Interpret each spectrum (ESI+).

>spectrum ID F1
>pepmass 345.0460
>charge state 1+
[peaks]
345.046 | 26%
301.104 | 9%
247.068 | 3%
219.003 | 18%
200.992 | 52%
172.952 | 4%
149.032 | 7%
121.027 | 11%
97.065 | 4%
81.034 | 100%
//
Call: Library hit: Thymidine 5'-monophosphate; C10H15N2O8P; [M+Na]+; Cc1cn(C2CC(O)C(COP(=O)(O)O)O2)c(=O)[nH]c1=O. It comes off at 957 s.
Peak formulas, by exact mass: 81.034 C5H5O+ | 121.027 C5H6NaO2+ | 149.032 C5H6N2NaO2+ | 200.992 C5H7NaO5P+ | 345.046 C10H15N2NaO8P+ (precursor)

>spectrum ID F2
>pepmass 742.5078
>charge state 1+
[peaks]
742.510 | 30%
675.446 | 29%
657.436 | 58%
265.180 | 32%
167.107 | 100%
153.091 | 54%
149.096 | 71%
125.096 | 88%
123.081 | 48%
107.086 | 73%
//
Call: Nigericin, COC1CC(CC2CCC(C)C(C(C)C(=O)O)O2)OC2(OC(C)(C3CCC(C)(C4OC(C5OC(O)(CO)C(C)CC5C)CC4C)O3)CC2C)C1C or a close isomer (C40H68O11, [M+NH4]+). It comes off at 911 s.
Chance of each structure for C40H68O11 [M+NH4]+: Nigericin, COC1CC(CC2CCC(C)C(C(C)C(=O)O)O2)OC2(OC(C)(C3CCC(C)(C4OC(C5OC(O)(CO)C(C)CC5C)CC4C)O3)CC2C)C1C, p=40% | Abierixin, COC1CC(CC(O)CCC(C)C=C(C)C(=O)O)OC2(OC(C)(C3CCC(C)(C4OC(C5OC(O)(CO)C(C)CC5C)CC4C)O3)CC2C)C1C, p=12% | CC1CC(C)C(O)(CO)OC1C1CC(C)C(C2(C)CCC(C3(C)CC(C)C4(OC(CC5CCC(C)C(C(C)C(=O)O)O5)CC(CO)C4C)O3)O2)O1, p=4% | not listed, p=44%
Peak formulas, by exact mass: 107.086 C8H11+ | 123.081 C8H11O+ | 125.096 C8H13O+ | 149.096 C10H13O+ | 153.091 C9H13O2+ | 167.107 C10H15O2+ | 265.180 C16H25O3+ | 657.436 C39H61O8+ (loss of CH11NO3) | 675.446 C39H63O9+ (loss of CH9NO2) | 742.510 C40H72NO11+ (precursor)

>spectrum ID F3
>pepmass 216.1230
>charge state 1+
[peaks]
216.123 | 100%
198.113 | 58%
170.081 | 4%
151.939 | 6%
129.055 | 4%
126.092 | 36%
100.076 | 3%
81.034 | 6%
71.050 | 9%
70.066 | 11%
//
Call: The ion is C10H18NO4+. It comes off at 945 s.
Peak formulas, by exact mass: 70.066 C4H8N+ | 71.050 C4H7O+ | 81.034 C5H5O+ | 100.076 C5H10NO+ | 126.092 C7H12NO+ (loss of C3H6O3) | 129.055 C6H9O3+ (loss of C4H9NO) | 170.081 C8H12NO3+ (loss of C2H6O) | 198.113 C10H16NO3+ (loss of H2O) | 216.123 C10H18NO4+ (precursor)

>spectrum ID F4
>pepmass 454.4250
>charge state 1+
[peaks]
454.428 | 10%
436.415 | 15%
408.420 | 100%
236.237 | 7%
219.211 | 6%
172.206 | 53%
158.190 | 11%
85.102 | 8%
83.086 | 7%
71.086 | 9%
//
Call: C28H56NO3+; most likely C28H55NO3 as [M+H]+. No structure assigned. It comes off at 895 s.
Peak formulas, by exact mass: 71.086 C5H11+ | 83.086 C6H11+ | 85.102 C6H13+ | 158.190 C10H24N+ | 172.206 C11H26N+ | 219.211 C16H27+ | 236.237 C16H30N+ | 408.420 C27H54NO+ (loss of CH2O2) | 436.415 C28H54NO2+ (loss of H2O) | 454.428 C28H56NO3+ (precursor)

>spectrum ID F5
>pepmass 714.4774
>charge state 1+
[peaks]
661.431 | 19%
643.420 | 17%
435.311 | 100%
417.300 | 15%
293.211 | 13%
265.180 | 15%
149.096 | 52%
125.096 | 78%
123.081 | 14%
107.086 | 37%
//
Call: C38H68NO11+; most likely C38H64O11 as [M+NH4]+. No structure assigned. It comes off at 891 s.
Peak formulas, by exact mass: 107.086 C8H11+ | 123.081 C8H11O+ | 125.096 C8H13O+ | 149.096 C10H13O+ | 265.180 C16H25O3+ | 293.211 C18H29O3+ | 417.300 C26H41O4+ | 435.311 C26H43O5+ | 643.420 C38H59O8+ (loss of H9NO3) | 661.431 C38H61O9+ (loss of 2 H2O + NH3)

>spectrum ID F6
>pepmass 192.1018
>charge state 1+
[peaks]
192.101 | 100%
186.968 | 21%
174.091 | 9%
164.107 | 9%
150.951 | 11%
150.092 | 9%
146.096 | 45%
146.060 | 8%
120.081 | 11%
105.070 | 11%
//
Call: The ion is C11H14NO2+. It comes off at 943 s.
Peak formulas, by exact mass: 105.070 C8H9+ (loss of C3H5NO2) | 120.081 C8H10N+ (loss of C3H4O2) | 146.060 C9H8NO+ (loss of C2H6O) | 146.096 C10H12N+ (loss of CH2O2) | 150.092 C9H12NO+ (loss of C2H2O) | 164.107 C10H14NO+ (loss of CO) | 174.091 C11H12NO+ (loss of H2O) | 192.101 C11H14NO2+ (precursor)

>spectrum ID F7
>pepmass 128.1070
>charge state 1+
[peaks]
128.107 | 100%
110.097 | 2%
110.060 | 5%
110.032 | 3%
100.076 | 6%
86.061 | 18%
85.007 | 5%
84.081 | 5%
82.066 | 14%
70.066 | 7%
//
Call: The ion is C7H14NO+. It comes off at 942 s.
Peak formulas, by exact mass: 70.066 C4H8N+ (loss of C3H6O) | 82.066 C5H8N+ (loss of C2H6O) | 84.081 C5H10N+ (loss of C2H4O) | 86.061 C4H8NO+ (loss of C3H6) | 100.076 C5H10NO+ (loss of C2H4) | 110.097 C7H12N+ (loss of H2O) | 128.107 C7H14NO+ (precursor)

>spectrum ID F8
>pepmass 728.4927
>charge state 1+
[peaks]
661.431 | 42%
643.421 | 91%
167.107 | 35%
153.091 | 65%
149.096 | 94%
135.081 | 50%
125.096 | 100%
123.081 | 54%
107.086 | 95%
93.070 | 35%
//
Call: C39H70NO11+; most likely C39H66O11 as [M+NH4]+. No structure assigned. It comes off at 885 s.
Peak formulas, by exact mass: 93.070 C7H9+ | 107.086 C8H11+ | 123.081 C8H11O+ | 125.096 C8H13O+ | 135.081 C9H11O+ | 149.096 C10H13O+ | 153.091 C9H13O2+ | 167.107 C10H15O2+ | 643.421 C38H59O8+ (loss of CH11NO3) | 661.431 C38H61O9+ (loss of CH9NO2)

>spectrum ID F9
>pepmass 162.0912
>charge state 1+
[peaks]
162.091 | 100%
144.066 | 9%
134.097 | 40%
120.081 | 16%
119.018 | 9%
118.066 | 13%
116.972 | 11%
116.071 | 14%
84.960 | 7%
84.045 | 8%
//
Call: The ion is C10H12NO+. It comes off at 943 s.
Peak formulas, by exact mass: 84.045 C4H6NO+ (loss of C6H6) | 118.066 C8H8N+ (loss of C2H4O) | 120.081 C8H10N+ (loss of C2H2O) | 134.097 C9H12N+ (loss of CO) | 162.091 C10H12NO+ (precursor)

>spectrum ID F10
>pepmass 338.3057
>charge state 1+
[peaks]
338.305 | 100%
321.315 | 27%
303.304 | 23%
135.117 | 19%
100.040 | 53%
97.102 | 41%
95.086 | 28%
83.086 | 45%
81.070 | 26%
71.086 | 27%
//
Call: Level 3: related to FA 18:1 amide, with +C3H4O (+56.0262 Da). Ion C21H40NO2+, neutral C21H39NO2. The scaffold is a hypothesis. It comes off at 888 s.
Peak formulas, by exact mass: 71.086 C5H11+ | 81.070 C6H9+ | 83.086 C6H11+ | 95.086 C7H11+ | 97.102 C7H13+ | 135.117 C10H15+ | 338.305 C21H40NO2+ (precursor)

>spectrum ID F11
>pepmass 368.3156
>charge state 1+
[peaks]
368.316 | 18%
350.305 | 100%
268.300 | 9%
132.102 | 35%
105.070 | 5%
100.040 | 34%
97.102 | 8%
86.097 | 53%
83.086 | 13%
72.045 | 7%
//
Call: The ion is C22H42NO3+. It comes off at 867 s.
Peak formulas, by exact mass: 72.045 C3H6NO+ | 83.086 C6H11+ | 86.097 C5H12N+ | 97.102 C7H13+ | 100.040 C4H6NO2+ | 105.070 C8H9+ | 132.102 C6H14NO2+ | 268.300 C18H38N+ | 350.305 C22H40NO2+ (loss of H2O) | 368.316 C22H42NO3+ (precursor)

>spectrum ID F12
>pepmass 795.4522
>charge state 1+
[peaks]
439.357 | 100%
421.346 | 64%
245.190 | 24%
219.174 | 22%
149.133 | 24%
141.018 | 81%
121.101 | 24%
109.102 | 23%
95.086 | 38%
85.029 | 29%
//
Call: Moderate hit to Olean-12-en-28-oic acid, 3-[(3-O-beta-D-glucopyranosyl-beta-D-glucopyranuronosyl)oxy]-, (3beta)-, CC1(C)CCC2(C(=O)O)CCC3(C)C(=CCC4C5(C)CCC(OC6OC(C(=O)O)C(O)C(OC7OC(CO)C(O)C(O)C7O)C6O)C(C)(C)C5CCC43C)C2C1; C42H66O14 as [M+H]+. The formula is firmer than the structure. It comes off at 935 s.
Peak formulas, by exact mass: 85.029 C4H5O2+ | 95.086 C7H11+ | 109.102 C8H13+ | 121.101 C9H13+ | 141.018 C6H5O4+ | 149.133 C11H17+ | 439.357 C30H47O2+

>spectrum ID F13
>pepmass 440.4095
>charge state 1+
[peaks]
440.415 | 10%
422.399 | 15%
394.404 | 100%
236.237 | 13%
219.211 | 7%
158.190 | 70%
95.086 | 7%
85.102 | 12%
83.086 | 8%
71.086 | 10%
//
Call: C27H54NO3+; most likely C27H53NO3 as [M+H]+. No structure assigned. Likely class: Fatty Acyls. It comes off at 867 s.
Peak formulas, by exact mass: 71.086 C5H11+ | 83.086 C6H11+ | 85.102 C6H13+ | 95.086 C7H11+ | 158.190 C10H24N+ | 219.211 C16H27+ | 236.237 C16H30N+ | 394.404 C26H52NO+ (loss of CH2O2) | 422.399 C27H52NO2+ (loss of H2O) | 440.415 C27H54NO3+ (precursor)

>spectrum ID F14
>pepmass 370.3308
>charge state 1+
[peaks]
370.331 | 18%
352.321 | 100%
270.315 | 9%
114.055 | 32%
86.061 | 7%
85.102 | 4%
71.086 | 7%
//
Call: The ion is C22H44NO3+. It comes off at 909 s.
Peak formulas, by exact mass: 71.086 C5H11+ | 85.102 C6H13+ | 86.061 C4H8NO+ | 114.055 C5H8NO2+ | 270.315 C18H40N+ | 352.321 C22H42NO2+ (loss of H2O) | 370.331 C22H44NO3+ (precursor)

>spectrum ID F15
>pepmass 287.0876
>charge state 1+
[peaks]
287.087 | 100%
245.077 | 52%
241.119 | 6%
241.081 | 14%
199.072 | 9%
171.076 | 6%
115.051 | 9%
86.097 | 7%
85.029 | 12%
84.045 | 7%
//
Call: The ion is C11H15N2O7+. It comes off at 936 s.
Peak formulas, by exact mass: 84.045 C4H6NO+ | 85.029 C4H5O2+ | 86.097 C5H12N+ | 115.051 C4H7N2O2+ | 171.076 C7H11N2O3+ | 199.072 C8H11N2O4+ (loss of C3H4O3) | 245.077 C9H13N2O6+ (loss of C2H2O) | 287.087 C11H15N2O7+ (precursor)

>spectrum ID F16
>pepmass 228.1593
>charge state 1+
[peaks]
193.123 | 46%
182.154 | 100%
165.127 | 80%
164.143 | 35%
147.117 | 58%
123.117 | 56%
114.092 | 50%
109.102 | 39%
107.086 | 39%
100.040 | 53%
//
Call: The ion is C12H22NO3+. It comes off at 952 s.
Peak formulas, by exact mass: 100.040 C4H6NO2+ | 107.086 C8H11+ | 109.102 C8H13+ | 114.092 C6H12NO+ | 123.117 C9H15+ | 147.117 C11H15+ (loss of CH7NO3) | 164.143 C11H18N+ (loss of CH2O2 + H2O) | 165.127 C11H17O+ (loss of CH5NO2) | 182.154 C11H20NO+ (loss of CH2O2) | 193.123 C12H17O2+ (loss of H2O + NH3)

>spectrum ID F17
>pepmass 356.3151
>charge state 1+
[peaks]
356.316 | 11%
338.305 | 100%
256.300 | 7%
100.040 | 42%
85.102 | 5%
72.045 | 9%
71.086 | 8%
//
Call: Best ion formula, uncertain: C21H42NO3+. It comes off at 885 s.
Peak formulas, by exact mass: 71.086 C5H11+ | 72.045 C3H6NO+ | 85.102 C6H13+ | 100.040 C4H6NO2+ | 256.300 C17H38N+ | 338.305 C21H40NO2+ (loss of H2O) | 356.316 C21H42NO3+ (precursor)

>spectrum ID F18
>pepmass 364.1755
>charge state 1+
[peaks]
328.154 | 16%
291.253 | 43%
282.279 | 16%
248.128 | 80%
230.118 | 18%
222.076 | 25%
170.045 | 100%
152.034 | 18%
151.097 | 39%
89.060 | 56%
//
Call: C19H26NO6+; most likely C19H25NO6 as [M+H]+. No structure assigned. It comes off at 843 s.
Peak formulas, by exact mass: 89.060 C4H9O2+ | 151.097 C6H15O4+ | 152.034 C7H6NO3+ | 170.045 C7H8NO4+ | 222.076 C11H12NO4+ | 230.118 C14H16NO2+ | 248.128 C14H18NO3+ | 328.154 C19H22NO4+ (loss of 2 H2O)

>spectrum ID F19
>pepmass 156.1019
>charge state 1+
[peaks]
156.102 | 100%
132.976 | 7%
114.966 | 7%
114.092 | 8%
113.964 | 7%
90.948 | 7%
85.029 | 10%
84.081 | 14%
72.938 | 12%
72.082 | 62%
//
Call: The ion is C8H14NO2+. It comes off at 950 s.
Peak formulas, by exact mass: 72.082 C4H10N+ (loss of C4H4O2) | 84.081 C5H10N+ (loss of C3H4O2) | 85.029 C4H5O2+ (loss of C4H9N) | 114.092 C6H12NO+ (loss of C2H2O) | 156.102 C8H14NO2+ (precursor)

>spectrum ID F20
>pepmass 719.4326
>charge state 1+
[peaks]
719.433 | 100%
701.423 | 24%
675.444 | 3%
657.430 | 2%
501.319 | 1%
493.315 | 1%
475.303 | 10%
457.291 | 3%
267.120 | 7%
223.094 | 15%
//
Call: C38H64NaO11+; most likely C38H64O11 as [M+Na]+. No structure assigned. It comes off at 890 s.
Peak formulas, by exact mass: 223.094 C10H16NaO4+ | 267.120 C12H20NaO5+ | 475.303 C26H44NaO6+ | 493.315 C26H46NaO7+ | 675.444 C37H64NaO9+ (loss of CO2) | 701.423 C38H62NaO10+ (loss of H2O) | 719.433 C38H64NaO11+ (precursor)

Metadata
Organism or sample type: Streptomyces clavuligerus
Run details: strain: ATCC 27064
Dataset: Streptomyces clavuligerus Lab
